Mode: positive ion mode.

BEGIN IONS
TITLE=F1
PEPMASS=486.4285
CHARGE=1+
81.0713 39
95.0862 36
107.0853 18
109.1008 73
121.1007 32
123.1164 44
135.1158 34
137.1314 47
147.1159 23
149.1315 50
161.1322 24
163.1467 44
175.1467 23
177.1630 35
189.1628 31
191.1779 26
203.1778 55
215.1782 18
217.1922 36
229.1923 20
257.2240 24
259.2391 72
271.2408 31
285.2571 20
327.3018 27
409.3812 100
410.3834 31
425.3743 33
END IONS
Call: Likely formula C32H52O2 ([M+NH4]+, ion C32H56NO2+). tR 1020 s.
Peaks: 81.0713 C6H9+; 95.0862 C7H11+; 107.0853 C8H11+; 109.1008 C8H13+; 121.1007 C9H13+; 123.1164 C9H15+; 135.1158 C10H15+; 137.1314 C10H17+; 147.1159 C11H15+; 149.1315 C11H17+; 161.1322 C12H17+; 163.1467 C12H19+; 175.1467 C13H19+; 177.1630 C13H21+; 189.1628 C14H21+; 191.1779 C14H23+; 203.1778 C15H23+; 215.1782 C16H23+; 217.1922 C16H25+; 229.1923 C17H25+; 257.2240 C19H29+; 259.2391 C19H31+; 271.2408 C20H31+; 285.2571 C21H33+; 327.3018 C24H39+ (loss of C8H17NO2); 409.3812 C30H49+ (loss of C2H7NO2); 425.3743 C30H49O+ (loss of C2H7NO)

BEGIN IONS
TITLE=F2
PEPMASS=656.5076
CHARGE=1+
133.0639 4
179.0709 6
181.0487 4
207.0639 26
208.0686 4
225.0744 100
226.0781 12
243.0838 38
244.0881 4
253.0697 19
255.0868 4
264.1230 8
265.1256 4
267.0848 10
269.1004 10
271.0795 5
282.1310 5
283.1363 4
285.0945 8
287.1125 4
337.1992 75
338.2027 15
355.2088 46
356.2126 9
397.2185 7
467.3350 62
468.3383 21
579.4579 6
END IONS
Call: Likely formula C37H66O8 ([M+NH4]+, ion C37H70NO8+). tR 1019 s.
Peaks: 133.0639 C9H9O+; 179.0709 C10H11O3+; 181.0487 C9H9O4+; 207.0639 C11H11O4+; 225.0744 C11H13O5+; 243.0838 C11H15O6+; 253.0697 C12H13O6+; 255.0868 C12H15O6+; 264.1230 C14H18NO4+; 267.0848 C13H15O6+; 269.1004 C13H17O6+; 271.0795 C12H15O7+; 282.1310 C14H20NO5+; 283.1363 C11H23O8+; 285.0945 C13H17O7+; 287.1125 C13H19O7+; 337.1992 C19H29O5+; 467.3350 C27H47O6+ (loss of C10H23NO2); 579.4579 C35H63O6+ (loss of C2H7NO2)

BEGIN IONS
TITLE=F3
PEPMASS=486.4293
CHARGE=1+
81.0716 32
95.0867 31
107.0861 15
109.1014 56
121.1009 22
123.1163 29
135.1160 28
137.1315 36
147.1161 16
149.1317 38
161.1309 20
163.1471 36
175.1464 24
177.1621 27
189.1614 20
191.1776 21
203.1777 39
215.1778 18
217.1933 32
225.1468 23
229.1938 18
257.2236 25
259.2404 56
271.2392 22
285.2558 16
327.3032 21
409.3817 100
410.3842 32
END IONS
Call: Likely formula C32H52O2 ([M+NH4]+, ion C32H56NO2+). tR 1022 s.
Peaks: 81.0716 C6H9+; 95.0867 C7H11+; 107.0861 C8H11+; 109.1014 C8H13+; 121.1009 C9H13+; 123.1163 C9H15+; 135.1160 C10H15+; 137.1315 C10H17+; 147.1161 C11H15+; 149.1317 C11H17+; 161.1309 C12H17+; 163.1471 C12H19+; 175.1464 C13H19+; 177.1621 C13H21+; 189.1614 C14H21+; 191.1776 C14H23+; 203.1777 C15H23+; 215.1778 C16H23+; 217.1933 C16H25+; 229.1938 C17H25+; 257.2236 C19H29+; 259.2404 C19H31+; 271.2392 C20H31+; 285.2558 C21H33+; 327.3032 C24H39+ (loss of C8H17NO2); 409.3817 C30H49+ (loss of C2H7NO2)

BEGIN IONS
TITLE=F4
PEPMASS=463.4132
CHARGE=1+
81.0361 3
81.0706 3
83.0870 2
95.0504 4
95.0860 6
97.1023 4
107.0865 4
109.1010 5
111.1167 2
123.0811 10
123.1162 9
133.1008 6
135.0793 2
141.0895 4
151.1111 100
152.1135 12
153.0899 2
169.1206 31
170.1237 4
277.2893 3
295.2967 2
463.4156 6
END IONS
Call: Ion formula probably C30H55O3+. tR 1032 s.
Peaks: 95.0860 C7H11+; 107.0865 C8H11+; 109.1010 C8H13+; 123.0811 C8H11O+; 123.1162 C9H15+; 133.1008 C10H13+; 151.1111 C10H15O+; 169.1206 C10H17O2+; 463.4156 precursor

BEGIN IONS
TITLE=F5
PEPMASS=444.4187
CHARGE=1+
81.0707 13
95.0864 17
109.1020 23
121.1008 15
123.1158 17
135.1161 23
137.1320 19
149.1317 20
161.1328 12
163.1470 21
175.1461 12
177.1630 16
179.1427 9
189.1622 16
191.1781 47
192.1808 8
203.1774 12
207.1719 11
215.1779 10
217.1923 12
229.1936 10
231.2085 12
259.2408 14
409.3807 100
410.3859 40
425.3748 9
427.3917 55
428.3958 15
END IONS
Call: Likely formula C30H50O ([M+NH4]+, ion C30H54NO+). Class: Prenol lipids. tR 1029 s.
Peaks: 81.0707 C6H9+; 95.0864 C7H11+; 109.1020 C8H13+; 121.1008 C9H13+; 123.1158 C9H15+; 135.1161 C10H15+; 137.1320 C10H17+; 149.1317 C11H17+; 161.1328 C12H17+; 163.1470 C12H19+; 175.1461 C13H19+; 177.1630 C13H21+; 179.1427 C12H19O+; 189.1622 C14H21+; 191.1781 C14H23+; 203.1774 C15H23+; 207.1719 C14H23O+; 215.1779 C16H23+; 217.1923 C16H25+; 229.1936 C17H25+; 231.2085 C17H27+; 259.2408 C19H31+ (loss of C11H23NO); 409.3807 C30H49+ (loss of H2O + NH3); 427.3917 C30H51O+ (loss of NH3)

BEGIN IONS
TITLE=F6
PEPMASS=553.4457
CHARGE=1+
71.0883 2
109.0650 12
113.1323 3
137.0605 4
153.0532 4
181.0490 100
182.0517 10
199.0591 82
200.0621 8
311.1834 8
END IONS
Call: Likely formula C33H60O6 ([M+H]+, ion C33H61O6+). tR 1030 s.
Candidates for C33H60O6 [M+H]+, with the chance of each: tris(2-ethylhexyl) cyclohexane-1,2,4-tricarboxylate, CCCCC(CC)COC(=O)C1CCC(C(=O)OCC(CC)CCCC)C(C(=O)OCC(CC)CCCC)C1: 0.13; tris(2-ethylhexyl) cyclohexane-1,2,3-tricarboxylate, CCCCC(CC)COC(=O)C1CCCC(C(=O)OCC(CC)CCCC)C1C(=O)OCC(CC)CCCC: 0.13; trioctyl cyclohexane-1,3,5-tricarboxylate, CCCCCCCCOC(=O)C1CC(C(=O)OCCCCCCCC)CC(C(=O)OCCCCCCCC)C1: 0.06; tris(2-ethylhexyl) cyclohexane-1,3,5-tricarboxylate, CCCCC(CC)COC(=O)C1CC(C(=O)OCC(CC)CCCC)CC(C(=O)OCC(CC)CCCC)C1: 0.04; tris(6-methylheptyl) cyclohexane-1,3,5-tricarboxylate, CC(C)CCCCCOC(=O)C1CC(C(=O)OCCCCCC(C)C)CC(C(=O)OCCCCCC(C)C)C1: 0.03; other: 0.61
Peaks: 109.0650 C7H9O+; 137.0605 C8H9O2+; 181.0490 C9H9O4+; 199.0591 C9H11O5+; 311.1834 C17H27O5+

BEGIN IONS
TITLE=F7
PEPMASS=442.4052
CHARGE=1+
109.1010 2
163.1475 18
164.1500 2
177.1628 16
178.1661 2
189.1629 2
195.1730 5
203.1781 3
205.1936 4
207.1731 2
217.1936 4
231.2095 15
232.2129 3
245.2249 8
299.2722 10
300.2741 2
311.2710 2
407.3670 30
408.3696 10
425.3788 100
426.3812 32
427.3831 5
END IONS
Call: Ion formula probably C30H52NO+. This ion alone may not settle the call. tR 1017 s.
Peaks: 163.1475 C12H19+; 177.1628 C13H21+; 195.1730 C13H23O+; 231.2095 C17H27+; 245.2249 C18H29+ (loss of C12H23NO); 299.2722 C22H35+ (loss of C8H17NO); 407.3670 C30H47+ (loss of H2O + NH3); 425.3788 C30H49O+ (loss of NH3)

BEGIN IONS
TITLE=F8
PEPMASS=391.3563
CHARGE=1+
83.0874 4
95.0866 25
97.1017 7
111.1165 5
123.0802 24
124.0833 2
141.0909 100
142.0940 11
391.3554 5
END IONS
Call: Composition C26H47O2+; not identified further. This ion alone may not settle the call. tR 1034 s.
Peaks: 95.0866 C7H11+; 97.1017 C7H13+; 111.1165 C8H15+; 123.0802 C8H11O+; 141.0909 C8H13O2+; 391.3554 precursor

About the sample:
Species: Euphorbia milii
MS platform: Maxis II q-TOF
Preparation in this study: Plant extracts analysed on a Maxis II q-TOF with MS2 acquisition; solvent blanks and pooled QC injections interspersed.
Run details: material: stem
Project: Various plant parts
Keywords: Euphorbia, LC-MS
